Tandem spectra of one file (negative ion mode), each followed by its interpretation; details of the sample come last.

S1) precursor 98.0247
70.0294:1% (C3H4NO- loss of CO)
71.0134:1% (C3H3O2- loss of HCN)
80.0139:2% (C4H2NO- loss of H2O)
98.0247:100% (precursor)
Ion C4H4NO2-, likely [M-H]- of C4H5NO2; structure open. Retention 1416 s.
Chance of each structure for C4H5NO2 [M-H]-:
- Succinimide, O=C1CCC(=O)N1: 59%
- none of these: 41%

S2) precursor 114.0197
52.0185:11% (C3H2N- loss of CH2O3)
72.0087:11% (C2H2NO2- loss of C2H2O)
72.9927:19% (C2HO3- loss of C2H3N)
86.0246:4%
96.0090:100% (C4H2NO2- loss of H2O)
114.0197:18% (precursor)
The ion is C4H4NO3-. Retention 1428 s.

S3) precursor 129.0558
57.0339:30% (C3H5O- loss of C3H4O2)
59.0133:66% (C2H3O2- loss of C4H6O)
83.0500:13% (C5H7O- loss of CH2O2)
85.0293:34% (C4H5O2- loss of C2H4O)
85.0658:37% (C5H9O- loss of CO2)
104.0298:5%
108.0198:5%
110.1246:5%
111.0451:37% (C6H7O2- loss of H2O)
111.0489:5%
129.0558:100% (precursor)
The ion is C6H9O3-. Retention 1456 s.

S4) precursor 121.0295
55.9287:2%
59.9568:1%
93.0345:4% (C6H5O- loss of CO)
121.0295:100% (precursor)
The ion is C7H5O2-. Retention 1457 s.

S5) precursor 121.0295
88.0781:1%
93.0345:7% (C6H5O- loss of CO)
96.9773:1%
110.9025:1%
114.9524:1%
121.0296:100% (precursor)
The ion is C7H5O2-. Retention 1495 s.

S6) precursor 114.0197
52.0185:6% (C3H2N- loss of CH2O3)
72.0086:13% (C2H2NO2- loss of C2H2O)
72.9927:19% (C2HO3- loss of C2H3N)
96.0090:100% (C4H2NO2- loss of H2O)
114.0197:25% (precursor)
The ion is C4H4NO3-. Retention 1533 s.

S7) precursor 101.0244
56.0042:7%
57.0340:100% (C3H5O- loss of CO2)
68.9978:19% (C3HO2- loss of CH4O)
69.0444:8%
81.8687:8%
84.8729:8%
91.0926:10%
101.0245:35% (precursor)
The ion is C4H5O3-. Retention 2064 s.

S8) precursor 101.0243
57.0340:93% (C3H5O- loss of CO2)
58.9660:10%
68.9978:16% (C3HO2- loss of CH4O)
69.9633:14%
86.8704:12%
95.8810:12%
101.0243:100% (precursor)
The ion is C4H5O3-. Retention 2092 s.

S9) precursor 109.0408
50.0030:7% (C3N- loss of C2H5NO)
58.0293:9%
65.0140:5% (C3HN2- loss of C2H4O)
67.0297:100% (C3H3N2- loss of C2H2O)
68.0137:9% (C3H2NO- loss of C2H3N)
79.0299:28% (C4H3N2- loss of CH2O)
82.0296:29% (C4H4NO- loss of HCN)
109.0408:72% (precursor)
Ion C5H5N2O-, likely [M-H]- of C5H6N2O; structure open. Retention 2516 s.
Chance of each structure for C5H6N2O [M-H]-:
- N-[(Z)-2-cyanoethenyl]acetamide, CC(=O)NC=CC#N: 30%
- N-(1-cyanoethenyl)acetamide, C=C(C#N)NC(C)=O: 12%
- 1-Acetylimidazole, CC(=O)n1ccnc1: 4%
- none of these: 54%

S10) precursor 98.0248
51.8994:1%
66.0093:1%
68.0137:1% (C3H2NO- loss of CH2O)
70.0294:1% (C3H4NO- loss of CO)
80.0138:1% (C4H2NO- loss of H2O)
83.9437:1%
98.0248:100% (precursor)
Ion C4H4NO2-, likely [M-H]- of C4H5NO2; structure open. Retention 2518 s.
Chance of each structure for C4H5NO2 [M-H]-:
- 4-hydroxy-1,2-dihydropyrrol-3-one, O=C1CNC=C1O: 5%
- 3-hydroxy-1,3-dihydropyrrol-2-one, O=C1NC=CC1O (in silico): 5%
- none of these: 90%

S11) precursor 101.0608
57.0339:16% (C3H5O- loss of C2H4O)
68.9977:4%
101.0608:100% (precursor)
Ion C5H9O2-, likely [M-H]- of C5H10O2; structure open. Retention 2569 s.
Chance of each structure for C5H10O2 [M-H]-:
- Pivalic acid, CC(C)(C)C(=O)O: 30%
- isovalerate, CC(C)CC(=O)O: 17%
- 2-methylbutanoate, CCC(C)C(=O)O: 13%
- none of these: 40%

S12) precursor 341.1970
139.0766:8% (C8H11O2-)
193.0506:4%
211.0612:14% (C10H11O5-)
267.1238:100% (C14H19O5- loss of C4H10O)
341.1974:10% (precursor)
Ion C18H29O6-, likely [M-H]- of C18H30O6; structure open. Retention 2576 s.
Chance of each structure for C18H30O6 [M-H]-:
- tributyl (Z)-prop-1-ene-1,2,3-tricarboxylate, CCCCOC(=O)C=C(CC(=O)OCCCC)C(=O)OCCCC: 43%
- tris(2-methylpropyl) (E)-prop-1-ene-1,2,3-tricarboxylate, CC(C)COC(=O)C=C(CC(=O)OCC(C)C)C(=O)OCC(C)C: 10%
- tributan-2-yl (Z)-prop-1-ene-1,2,3-tricarboxylate, CCC(C)OC(=O)C=C(CC(=O)OC(C)CC)C(=O)OC(C)CC: 9%
- none of these: 38%

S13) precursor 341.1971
139.0766:8% (C8H11O2-)
193.0508:4%
211.0614:13% (C10H11O5-)
267.1238:100% (C14H19O5- loss of C4H10O)
341.1973:9% (precursor)
Ion C18H29O6-, likely [M-H]- of C18H30O6; structure open. Retention 2598 s.
Chance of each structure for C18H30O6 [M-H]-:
- tributyl (Z)-prop-1-ene-1,2,3-tricarboxylate, CCCCOC(=O)C=C(CC(=O)OCCCC)C(=O)OCCCC: 43%
- tris(2-methylpropyl) (E)-prop-1-ene-1,2,3-tricarboxylate, CC(C)COC(=O)C=C(CC(=O)OCC(C)C)C(=O)OCC(C)C: 10%
- tributan-2-yl (Z)-prop-1-ene-1,2,3-tricarboxylate, CCC(C)OC(=O)C=C(CC(=O)OC(C)CC)C(=O)OC(C)CC: 9%
- none of these: 38%

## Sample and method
Sample origin: Mus musculus
MS platform: Thermo Exactive Plus Orbitrap
Time: 9 h
Material: bone marrow-derived macrophages
Genotype: wild type
Method: HILIC, negative mode
Treatment: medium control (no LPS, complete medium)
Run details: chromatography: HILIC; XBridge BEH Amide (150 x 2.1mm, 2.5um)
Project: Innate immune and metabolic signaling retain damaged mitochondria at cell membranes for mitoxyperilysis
